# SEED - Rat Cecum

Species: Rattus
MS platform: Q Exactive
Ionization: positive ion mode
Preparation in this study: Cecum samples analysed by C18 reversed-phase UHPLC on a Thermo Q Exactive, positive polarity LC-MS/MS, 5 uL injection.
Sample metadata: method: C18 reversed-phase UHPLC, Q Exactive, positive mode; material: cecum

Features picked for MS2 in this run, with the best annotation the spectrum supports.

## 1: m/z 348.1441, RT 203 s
147.116 (Intensität 3)
221.096 (Intensität 5) (C16H13O+)
249.093 (Intensität 12)
253.086 (Intensität 4) (C16H13O3+ (loss of C2H9NO3))
267.101 (Intensität 33) (C17H15O3+ (loss of CH7NO3))
295.096 (Intensität 100) (C18H15O4+ (loss of 2 H2O + NH3))
295.127 (Intensität 4)
296.100 (Intensität 10)
313.108 (Intensität 5) (C18H17O5+ (loss of H2O + NH3))
Assignment: Likely formula C18H18O6 ([M+NH4]+, ion C18H22NO6+).

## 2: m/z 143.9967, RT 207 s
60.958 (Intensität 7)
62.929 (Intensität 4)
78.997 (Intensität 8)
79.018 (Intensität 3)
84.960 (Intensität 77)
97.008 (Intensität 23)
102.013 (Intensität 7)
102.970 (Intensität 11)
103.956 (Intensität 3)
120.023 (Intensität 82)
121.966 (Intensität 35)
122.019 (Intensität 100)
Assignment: No annotation.

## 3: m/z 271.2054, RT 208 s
76.093 (Intensität 7)
95.085 (Intensität 12) (C7H11+)
107.086 (Intensität 7) (C8H11+)
121.101 (Intensität 9) (C9H13+)
131.085 (Intensität 8) (C10H11+)
133.101 (Intensität 7) (C10H13+)
135.116 (Intensität 7) (C10H15+)
145.101 (Intensität 7) (C11H13+)
157.101 (Intensität 10) (C12H13+)
159.116 (Intensität 7) (C12H15+)
190.795 (Intensität 7)
197.133 (Intensität 10) (C15H17+ (loss of C4H10O))
253.195 (Intensität 37) (C19H25+ (loss of H2O))
271.205 (Intensität 100) (C19H27O+ precursor)
Assignment: Ion formula C19H27O+; adduct and structure open.
Ranked candidates: CC12CCC(O)CC1=CC=C1C2CCC2(C)C(O)CCC12 as [M+H-H2O]+ (0.18); CC12CCC3C(=CC=C4CCCCC43C)C1CCC2=O as [M+H]+ (0.06); CC1=C(C=CC2=CCCC3(C)C(O)CCC23)CC(O)CC1 as [M+H-H2O]+ (0.05); CC1=CC2=CCC3C(CCC4(C)C(=O)CCC34)C2CC1 as [M+H]+ (0.04); something else (0.67)
